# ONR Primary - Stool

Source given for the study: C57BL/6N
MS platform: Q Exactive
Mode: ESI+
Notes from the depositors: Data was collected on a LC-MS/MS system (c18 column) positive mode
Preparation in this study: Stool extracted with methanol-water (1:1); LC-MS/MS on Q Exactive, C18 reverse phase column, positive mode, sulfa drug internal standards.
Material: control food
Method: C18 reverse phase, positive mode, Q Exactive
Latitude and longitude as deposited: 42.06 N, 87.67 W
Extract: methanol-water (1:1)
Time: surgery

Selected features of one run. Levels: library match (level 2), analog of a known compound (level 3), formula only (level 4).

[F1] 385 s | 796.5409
- over 50%: 89.0597 [C4H9O2+], 133.0858 [C6H13O3+]
- 15 to 50%: 57.0703 [C4H9+], 87.0441 [C4H7O2+], 277.2161 [C18H29O2+], 233.1894 [C16H25O+], 177.1119 [C8H17O4+], 121.0647 [C8H9O+]
- 4 to 15%: 131.0703 [C6H11O3+], 147.0802 [C10H11O+]
- up to 4%: 165.0909, 149.0958, 163.1115, 175.0960, 119.0850, 135.0804, 184.0725, 107.0847
Annotation: C40H78NO14+; most likely C40H74O14 as [M+NH4]+. No structure assigned. Likely class: Benzene and substituted derivatives.
Chance of each structure for C40H74O14 [M+NH4]+: Triton X-100.13, CC(C)(C)CC(C)(C)c1ccc(OCCOCCOCCOCCOCCOCCOCCOCCOCCOCCOCCOCCOCCO)cc1 48% | CCCCCCCCc1ccc(OCCOCCOCCOCCOCCOCCOCCOCCOCCOCCOCCOCCOCCO)cc1 15% | other 37%

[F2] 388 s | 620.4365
- over 50%: 89.0597 [C4H9O2+], 133.0858 [C6H13O3+]
- 15 to 50%: 57.0703 [C4H9+], 277.2157 [C18H29O2+], 233.1900 [C16H25O+], 121.0646 [C8H9O+], 177.1119 [C8H17O4+], 165.0911 [C10H13O2+], 87.0441 [C4H7O2+]
- 4 to 15%: 147.0805 [C10H11O+], 321.2434 [C20H33O3+], 131.0697 [C6H11O3+], 149.0959 [C10H13O+], 191.1062 [C12H15O2+], 209.1171 [C12H17O3+]
- up to 4%: 93.0699 [C7H9+], 175.0962 [C8H15O4+], 259.2049 [C18H27O+]
Annotation: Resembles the [M+NH4]+ spectrum of Nonoxynol-9 (CCCCCCCCCc1ccc(OCCOCCOCCOCCOCCOCCOCCOCCOCCO)cc1, m/z 634.4525); the precursor differs by -CH2. Likely C32H58O10, observed as [M+NH4]+. Suggests one CH2 fewer (demethylated form or lower homolog). The formula is firmer than the structure.

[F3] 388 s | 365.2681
- over 50%: 365.2689 [C22H37O4+ precursor]
- 15 to 50%: 347.2584 [C22H35O3+ (H2O lost)]
- 4 to 15%: 57.0704 [C4H9+], 85.0648 [C5H9O+], 203.0526, 263.2001 [C17H27O2+], 95.0858 [C7H11+], 305.2454, 81.0701 [C6H9+], 93.0701 [C7H9+], 185.0421, 69.0702 [C5H9+]
- up to 4%: 107.0853 [C8H11+], 109.0646 [C7H9O+], 306.2511, 135.1165 [C10H15+], 177.1274 [C12H17O+], 79.0543 [C6H7+]
Annotation: Composition C22H37O4+; not identified further.

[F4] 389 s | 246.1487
- over 50%: 246.1494 [C15H20NO2+ precursor]
- 15 to 50%: 218.1540 [C14H20NO+ (CO lost)]
- 4 to 15%: 133.1012 [C10H13+], 231.1247 [C14H17NO2+•], 147.1168 [C11H15+ (C4H5NO2 lost)], 161.1328 [C12H17+ (C3H3NO2 lost)], 81.0701 [C6H9+], 121.1011 [C9H13+], 230.1169 [C14H16NO2+ (CH4 lost)], 95.0853 [C7H11+], 93.0700 [C7H9+], 119.0855 [C9H11+], 175.1486 [C13H19+ (C2HNO2 lost)], 228.1395, 176.1070 [C11H14NO+ (C4H6O lost)], 107.0856 [C8H11+], 67.0546 [C5H7+], 91.0542 [C7H7+]
Annotation: Composition C15H20NO2+; not identified further.

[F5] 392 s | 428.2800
- over 50%: 166.0533 [C5H12NO3S+], 364.2843 [C22H38NO3+ (CH4OS lost)], 74.0239 [C2H4NO2+]
- 15 to 50%: 56.0501 [C3H6N+], 75.0267, 81.0701 [C6H9+], 318.2791 [C21H36NO+]
- 4 to 15%: 149.0274 [C5H9O3S+], 109.1010 [C8H13+], 93.0700 [C7H9+], 83.0857 [C6H11+], 97.1016 [C7H13+], 99.0441 [C5H7O2+], 81.0341 [C5H5O+], 69.0704 [C5H9+], 121.1016 [C9H13+], 102.0555 [C4H8NO2+], 148.0433 [C5H10NO2S+]
Annotation: C23H42NO4S+; most likely C23H41NO4S as [M+H]+. No structure assigned. Likely class: Carboxylic acids and derivatives.

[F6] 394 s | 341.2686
- over 50%: 69.0702 [C5H9+], 83.0857 [C6H11+], 97.1011 [C7H13+], 95.0856 [C7H11+], 81.0700 [C6H9+]
- 15 to 50%: 109.1010 [C8H13+], 55.0547 [C4H7+], 57.0703 [C4H9+], 133.1010 [C10H13+], 111.1167 [C8H15+], 67.0546 [C5H7+], 123.1170 [C9H15+], 107.0855 [C8H11+], 71.0860 [C5H11+], 245.2254 [C18H29+ (C2H8O4 lost)], 121.1012 [C9H13+], 147.1168 [C11H15+], 105.0699 [C8H9+]
Annotation: Composition C20H37O4+; not identified further. Likely class: Fatty Acyls.

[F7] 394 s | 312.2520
- over 50%: 294.2423 [C18H32NO2+ (H2O lost)], 81.0701 [C6H9+], 67.0546 [C5H7+]
- 15 to 50%: 57.0704 [C4H9+], 109.1011 [C8H13+], 69.0702 [C5H9+], 83.0855 [C6H11+], 95.0855 [C7H11+], 97.1011 [C7H13+], 71.0858 [C5H11+], 270.2426 [C16H32NO2+ (C2H2O lost)], 312.2524 [C18H34NO3+ precursor], 55.0547 [C4H7+], 125.0960 [C8H13O+], 252.2319 [C16H30NO+ (C2H4O2 lost)], 107.0855 [C8H11+], 85.1012 [C6H13+], 93.0699 [C7H9+]
Annotation: Composition C18H34NO3+; not identified further.

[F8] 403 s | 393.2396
- over 50%: 155.0102 [C3H8O5P+]
- 15 to 50%: 98.9840 [H4O4P+], 71.0857 [C5H11+], 95.0854 [C7H11+], 57.0703 [C4H9+], 81.0700 [C6H9+]
- 4 to 15%: 83.0855 [C6H11+], 85.1012 [C6H13+], 109.1012 [C8H13+], 67.0544 [C5H7+], 97.1010 [C7H13+], 69.0700 [C5H9+], 123.1165 [C9H15+]
- up to 4%: 55.0546, 239.2358, 137.1322, 255.0231, 57.0337
Annotation: Composition C19H38O6P+; not identified further. Likely class: Glycerophospholipids.
Chance of each structure for C19H37O6P [M+H]+: CPA(16:0/0:0), CCCCCCCCCCCCCCCC(=O)OCC1COP(=O)(O)O1 30% | other 70%

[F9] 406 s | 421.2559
- over 50%: 421.2550 [C22H38NaO6+ precursor]
- 15 to 50%: 361.2339 [C20H34NaO4+ (C2H4O2 lost)]
- 4 to 15%: 81.0699 [C6H9+], 307.1876 [C16H28NaO4+], 95.0855 [C7H11+], 301.2130 [C18H30NaO2+], 109.1009 [C8H13+]
- up to 4%: 67.0544 [C5H7+], 135.1167 [C10H15+], 57.0703 [C4H9+], 118.0287, 63.9239, 63.9350
Annotation: C22H38NaO6+; most likely C22H38O6 as [M+Na]+. No structure assigned.

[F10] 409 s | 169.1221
- over 50%: 169.1221 [C10H17O2+ precursor], 71.0130 [C3H3O2+ (C7H14 lost)]
- 15 to 50%: 113.0595 [C6H9O2+ (C4H8 lost)], 81.0699 [C6H9+ (C4H8O2 lost)], 99.0440 [C5H7O2+ (C5H10 lost)], 128.9506, 146.9612, 68.9973 [C3HO2+], 57.0703 [C4H9+]
- 4 to 15%: 67.0545 [C5H7+], 55.0547 [C4H7+], 127.0753 [C7H11O2+ (C3H6 lost)], 83.0855 [C6H11+ (C4H6O2 lost)], 71.0494 [C4H7O+ (C6H10O lost)], 69.0701 [C5H9+], 81.0336 [C5H5O+ (C5H12O lost)], 109.1012 [C8H13+ (C2H4O2 lost)], 95.0490 [C6H7O+ (C4H10O lost)]
Annotation: Composition C10H17O2+; not identified further.

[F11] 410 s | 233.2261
- over 50%: 233.2262 [C17H29+ precursor], 121.1011 [C9H13+], 81.0700 [C6H9+], 95.0855 [C7H11+], 135.1168 [C10H15+ (C7H14 lost)]
- 15 to 50%: 67.0546 [C5H7+], 149.1324 [C11H17+ (C6H12 lost)], 93.0698 [C7H9+], 107.0855 [C8H11+], 163.1484 [C12H19+ (C5H10 lost)], 79.0544 [C6H7+], 137.1321 [C10H17+ (C7H12 lost)], 109.1011 [C8H13+]
- 4 to 15%: 151.1480 [C11H19+ (C6H10 lost)], 83.0854 [C6H11+], 69.0701 [C5H9+], 97.1010 [C7H13+], 55.0546 [C4H7+]
Annotation: Composition C17H29+; not identified further.

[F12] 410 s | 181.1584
- over 50%: 181.1586 [C12H21O+ precursor], 81.0700 [C6H9+], 116.9718, 163.1480 [C12H19+ (H2O lost)]
- 15 to 50%: 121.1011 [C9H13+ (C3H8O lost)], 83.0856 [C6H11+ (C6H10O lost)], 95.0854 [C7H11+ (C5H10O lost)], 107.0855 [C8H11+ (C4H10O lost)], 67.0545 [C5H7+], 93.0698 [C7H9+ (C5H12O lost)], 140.0682, 69.0701 [C5H9+], 55.0547 [C4H7+], 97.1011 [C7H13+ (C5H8O lost)], 69.0337 [C4H5O+], 139.9877
- 4 to 15%: 79.0544 [C6H7+], 97.0647 [C6H9O+ (C6H12 lost)]
Annotation: Composition C12H21O+; not identified further.

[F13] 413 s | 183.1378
- over 50%: 183.1377 [C11H19O2+ precursor], 71.0130 [C3H3O2+]
- 15 to 50%: 113.0595 [C6H9O2+ (C5H10 lost)], 81.0699 [C6H9+], 57.0703 [C4H9+]
- 4 to 15%: 99.0439 [C5H7O2+ (C6H12 lost)], 95.0854 [C7H11+ (C4H8O2 lost)], 55.0547 [C4H7+], 68.9973 [C3HO2+], 127.0752 [C7H11O2+ (C4H8 lost)], 67.0545 [C5H7+], 69.0701 [C5H9+], 81.0335 [C5H5O+], 71.0493 [C4H7O+], 97.1011 [C7H13+ (C4H6O2 lost)], 71.0857 [C5H11+], 93.0698 [C7H9+ (C4H10O2 lost)]
- up to 4%: 83.0491 [C5H7O+]
Annotation: Composition C11H19O2+; not identified further.

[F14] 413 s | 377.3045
- over 50%: 377.3053 [C24H41O3+ precursor]
- 15 to 50%: 71.0858 [C5H11+], 336.1920, 335.1890, 354.2025, 261.2207 [C18H29O+], 359.2943 [C24H39O2+ (H2O lost)], 353.1999, 97.1012 [C7H13+], 165.1275 [C11H17O+], 99.0803 [C6H11O+], 237.1483 [C14H21O3+], 81.0700 [C6H9+], 293.2106 [C18H29O3+ (C6H12 lost)]
- 4 to 15%: 67.0545 [C5H7+], 125.0962 [C8H13O+], 240.0363, 55.0547 [C4H7+]
Annotation: Composition C24H41O3+; not identified further.

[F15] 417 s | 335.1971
- over 50%: 81.0700 [C6H9+], 95.0855 [C7H11+], 67.0545 [C5H7+], 121.1013 [C9H13+]
- 15 to 50%: 135.1164 [C10H15+], 109.1010 [C8H13+], 107.0854 [C8H11+], 261.2204 [C18H29O+ (H3KO2 lost)], 93.0696 [C7H9+], 57.0338 [C3H5O+], 243.2100 [C18H27+ (H5KO3 lost)], 119.0851 [C9H11+], 149.1320 [C11H17+], 69.0701 [C5H9+]
- 4 to 15%: 79.0543 [C6H7+], 91.0540 [C7H7+], 123.1164 [C9H15+], 131.0851 [C10H11+]
Annotation: Formula only (level 4): C18H32O3, [M+K]+.

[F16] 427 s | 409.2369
- over 50%: 373.2160 [C26H29O2+ (2 H2O lost)], 265.1585 [C19H21O+], 319.1690 [C22H23O2+ (C4H10O2 lost)], 221.0962 [C16H13O+], 391.2259 [C26H31O3+ (H2O lost)]
- 15 to 50%: 275.1422 [C20H19O+], 147.0437 [C9H7O2+], 277.1567, 250.1343 [C18H18O+•], 289.1583 [C21H21O+], 208.0878 [C15H12O+•], 223.0750 [C15H11O2+], 81.0700 [C6H9+], 279.1375 [C19H19O2+]
- 4 to 15%: 355.2060 [C26H27O+ (3 H2O lost)], 233.0952 [C17H13O+], 291.1383 [C20H19O2+], 211.0750 [C14H11O2+]
Annotation: Tentative composition C26H33O4+.

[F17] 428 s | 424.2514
- over 50%: 424.2512 [C23H38NO4S+ precursor]
- 15 to 50%: 133.0318 [C5H9O2S+], 330.2416 [C21H32NO2+ (C2H6O2S lost)]
- 4 to 15%: 89.0597, 95.0853 [C7H11+], 109.1011 [C8H13+], 107.0852 [C8H11+], 376.2479 [C22H34NO4+ (CH4S lost)], 121.1008 [C9H13+], 248.1643 [C15H22NO2+], 123.1166 [C9H15+], 133.1010 [C10H13+]
- up to 4%: 203.1791 [C15H23+], 226.0891 [C11H16NO2S+], 406.2431, 119.0855 [C9H11+], 159.1168 [C12H15+], 201.1634 [C15H21+]
Annotation: Composition C23H38NO4S+; not identified further.

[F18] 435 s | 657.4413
- over 50%: 196.1329 [C11H18NO2+], 214.1433 [C11H20NO3+], 86.0965 [C5H12N+]
- 15 to 50%: 186.1493 [C10H20NO2+]
- 4 to 15%: 657.4321, 314.1951 [C16H28NO5+], 527.3294, 640.4124
- up to 4%: 152.9149, 598.6223, 255.9600, 241.2216, 89.0596, 73.0936, 73.8773
Annotation: Putatively Enniatin B (C33H57N3O9, [M+NH4]+): CC(C)C1OC(=O)C(C(C)C)N(C)C(=O)C(C(C)C)OC(=O)C(C(C)C)N(C)C(=O)C(C(C)C)OC(=O)C(C(C)C)N(C)C1=O

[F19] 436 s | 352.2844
- over 50%: 90.0550 [C3H8NO2+]
- 15 to 50%: 81.0702 [C6H9+], 95.0857 [C7H11+]
- 4 to 15%: 109.1009 [C8H13+], 67.0545 [C5H7+], 121.1013 [C9H13+], 352.2879 [C21H38NO3+ precursor], 93.0699 [C7H9+], 107.0857 [C8H11+], 333.2786, 71.0861 [C5H11+], 135.1172 [C10H15+], 69.0702 [C5H9+], 245.2266 [C18H29+]
- up to 4%: 83.0859 [C6H11+], 97.1013 [C7H13+]
Annotation: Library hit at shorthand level: FA 18:2 amide of alanine | C21H37NO3 | [M+H]+.

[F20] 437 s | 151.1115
- over 50%: 151.1114 [C10H15O+ precursor], 95.0854 [C7H11+ (C3H4O lost)]
- 15 to 50%: 81.0699 [C6H9+ (C4H6O lost)], 67.0546 [C5H7+ (C5H8O lost)], 109.0759, 110.0717, 87.0039, 134.0711, 134.0600, 133.1011 [C10H13+ (H2O lost)], 109.1011 [C8H13+ (C2H2O lost)], 91.0542 [C7H7+ (C3H8O lost)], 110.0837
- 4 to 15%: 128.0190, 107.0853 [C8H11+ (C2H4O lost)], 123.0914, 81.0336 [C5H5O+ (C5H10 lost)], 133.0754
Annotation: Composition C10H15O+; not identified further.

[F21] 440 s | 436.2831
- over 50%: 312.1585 [C19H22NO3+]
- 15 to 50%: 105.0697 [C8H9+], 368.2211 [C23H30NO3+ (C5H8 lost)]
- 4 to 15%: 69.0701 [C5H9+], 81.0702 [C6H9+], 67.0544 [C5H7+], 161.8508, 330.6948, 109.1012 [C8H13+], 278.3038, 65.0166
Annotation: C28H38NO3+; most likely C28H37NO3 as [M+H]+. No structure assigned.

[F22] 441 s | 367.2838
- over 50%: 81.0700 [C6H9+], 95.0854 [C7H11+], 67.0545 [C5H7+]
- 15 to 50%: 109.1009 [C8H13+], 123.1164 [C9H15+], 309.2774 [C20H37O2+ (C2H2O2 lost)], 107.0853 [C8H11+], 83.0855 [C6H11+], 69.0701 [C5H9+], 121.1008 [C9H13+]
- 4 to 15%: 93.0697 [C7H9+], 279.2315 [C18H31O2+ (C4H8O2 lost)], 243.2121, 147.1165 [C11H15+], 79.0543 [C6H7+], 159.1165 [C12H15+], 135.1164 [C10H15+], 149.1317 [C11H17+]
Annotation: Composition C22H39O4+; not identified further. Likely class: Fatty Acyls.

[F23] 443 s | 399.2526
- over 50%: 381.2423 [C25H33O3+ (H2O lost)], 399.2524 [C25H35O4+ precursor]
- 15 to 50%: 343.1905 [C21H27O4+ (C4H8 lost)], 325.1805 [C21H25O3+ (C4H10O lost)], 329.2104 [C21H29O3+ (C4H6O lost)], 273.1479 [C17H21O3+]
- 4 to 15%: 363.2330 [C25H31O2+ (2 H2O lost)], 203.1430 [C14H19O+], 149.1323 [C11H17+], 269.1889 [C19H25O+], 69.0701 [C5H9+], 187.1477 [C14H19+], 381.2888, 173.1321 [C13H17+], 353.2465 [C24H33O2+ (CH2O2 lost)], 83.0854 [C6H11+], 71.0494 [C4H7O+], 339.1949 [C22H27O3+ (C3H8O lost)]
Annotation: Composition C25H35O4+; not identified further.

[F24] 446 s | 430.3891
- over 50%: 311.2939 [C20H39O2+]
- 15 to 50%: 430.3875 [C25H52NO4+ precursor]
- 4 to 15%: 312.2967
- up to 4%: 57.0703, 71.0858, 83.0854, 337.2046, 129.0683, 95.0853, 97.1015, 129.9495, 69.0701
Annotation: Composition C25H52NO4+; not identified further. Likely class: Fatty Acyls.
Chance of each structure for C25H52NO4 [M]+: bis(2-hydroxyethyl)-methyl-(2-octadecanoyloxyethyl)azanium, CCCCCCCCCCCCCCCCCC(=O)OCC[N+](C)(CCO)CCO 36% | other 64%

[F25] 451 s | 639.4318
- over 50%: 100.1120 [C6H14N+]
- 15 to 50%: 327.2273 [C17H31N2O4+], 86.0964 [C5H12N+], 299.2329 [C16H31N2O3+]
- 4 to 15%: 72.0810 [C4H10N+], 228.1596 [C12H22NO3+], 285.2170 [C15H29N2O3+], 611.4359 [C32H59N4O7+ (CO lost)]
- up to 4%: 458.3239, 146.1173, 58.0655, 172.1336, 101.1155, 300.2365, 407.6904, 214.1426, 434.7052, 337.8033
Annotation: C33H59N4O8+; most likely C33H58N4O8 as [M+H]+. No structure assigned. Likely class: Peptidomimetics.
Chance of each structure for C33H58N4O8 [M+H]+: Sporidesmolide-I, CC(C)CC1N=C(O)C(C(C)C)N=C(O)C(C(C)C)OC(=O)C(CC(C)C)N(C)C(=O)C(C(C)C)N=C(O)C(C(C)C)OC1=O 30% | CC(C)CC1NC(=O)C(C(C)C)NC(=O)CC(C)COC(=O)C(CC(C)C)N(C)C(=O)C(C(C)C)NC(=O)C(C(C)C)OC1=O 15% | other 55%

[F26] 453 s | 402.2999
- over 50%: 278.1747 [C16H24NO3+]
- 15 to 50%: 334.2366 [C20H32NO3+ (C5H8 lost)], 346.2361 [C21H32NO3+ (C4H8 lost)]
- 4 to 15%: 69.0701 [C5H9+], 402.2992 [C25H40NO3+ precursor], 318.2415 [C20H32NO2+ (C5H8O lost)], 133.0643 [C9H9O+], 279.1768, 208.0961 [C11H14NO3+]
- up to 4%: 59.9795
Annotation: C25H40NO3+; most likely C25H39NO3 as [M+H]+. No structure assigned.
Chance of each structure for C25H39NO3 [M+H]+: CCCCCC1=C(NCC(C)C)C(O)=C(CC=C(C)CCC=C(C)C)C(=O)C1=O 42% | CCCCCC1=C(NCCCC)C(O)=C(CC=C(C)CCC=C(C)C)C(=O)C1=O 25% | CCCCCc1cc(O)c(CC=C(C)CCC=C(C)C)c(O)c1C(=O)NC(C)C 5% | other 28%

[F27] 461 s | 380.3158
- over 50%: 72.0809 [C4H10N+], 118.0861 [C5H12NO2+]
- 4 to 15%: 334.3096 [C22H40NO+ (CH2O2 lost)], 95.0853 [C7H11+], 81.0699 [C6H9+], 55.0546 [C4H7+]
- up to 4%: 67.0544, 69.0704, 126.8635, 307.2035, 97.1013, 83.0858, 58.0418, 140.9578, 92.0688, 57.0701
Annotation: C23H42NO3+; most likely C23H41NO3 as [M+H]+. No structure assigned. Likely class: Carboxylic acids and derivatives.

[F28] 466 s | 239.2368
- over 50%: 57.0703 [C4H9+], 71.0857 [C5H11+], 95.0854 [C7H11+]
- 15 to 50%: 81.0699 [C6H9+], 85.1011 [C6H13+], 67.0545 [C5H7+], 89.0596, 109.1011 [C8H13+]
- 4 to 15%: 69.0703 [C5H9+], 83.0855 [C6H11+], 97.1013 [C7H13+], 55.0548 [C4H7+], 115.0727, 85.1056, 73.8780, 55.9179, 52.9116
Annotation: Composition C16H31O+; not identified further. Likely class: Fatty Acyls.

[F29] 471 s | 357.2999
- over 50%: 121.1011 [C9H13+], 135.1167 [C10H15+], 69.0701 [C5H9+], 95.0854 [C7H11+], 81.0701 [C6H9+], 109.1009 [C8H13+]
- 15 to 50%: 265.2522 [C18H33O+ (C3H8O3 lost)], 247.2425 [C18H31+], 83.0855 [C6H11+], 149.1327 [C11H17+], 339.2893 [C21H39O3+ (H2O lost)], 57.0703 [C4H9+], 107.0853 [C8H11+], 97.1010 [C7H13+], 93.0698 [C7H9+], 67.0546 [C5H7+], 71.0858 [C5H11+], 85.1012 [C6H13+]
Annotation: [M+H]+ of MG 18:1, C21H40O4.

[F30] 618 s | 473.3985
- over 50%: 207.1014 [C12H15O3+], 165.0907 [C10H13O2+]
- 4 to 15%: 83.0856 [C6H11+], 69.0700 [C5H9+], 97.1010 [C7H13+], 57.0702 [C4H9+], 208.1037
- up to 4%: 153.0914 [C9H13O2+], 111.1169 [C8H15+], 355.1310, 105.1297
Annotation: [M+H]+, C31H52O3, CC(=O)Oc1c(C)c(C)c2c(c1C)CCC(C)(CCCC(C)CCCC(C)CCCC(C)C)O2, alpha-TOCHOPHERYL ACETATE [level 2] Chain isomers are possible. (Lipids and lipid-like molecules / Prenol lipids)

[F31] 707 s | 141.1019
- over 50%: 141.1021 [C7H13N2O+ precursor], 99.0916 [C5H11N2+ (C2H2O lost)]
- 15 to 50%: 74.0966 [C4H12N+ (C3HNO lost)], 59.0608 [C2H7N2+ (C5H6O lost)], 98.0712, 82.0652 [C5H8N+ (C2H5NO lost)], 58.0656 [C3H8N+ (C4H5NO lost)], 122.0713, 83.0493 [C5H7O+ (C2H6N2 lost)], 100.0756 [C5H10NO+ (C2H3N lost)]
- 4 to 15%: 98.0963 [C6H12N+ (HNCO lost)], 99.0553 [C4H7N2O+ (C3H6 lost)], 56.0499 [C3H6N+ (C4H7NO lost)], 55.0546 [C4H7+ (C3H6N2O lost)], 60.0448 [C2H6NO+ (C5H7N lost)], 123.0916 [C7H11N2+ (H2O lost)], 123.0556, 113.1073 [C6H13N2+ (CO lost)]
Annotation: Composition C7H13N2O+; not identified further.
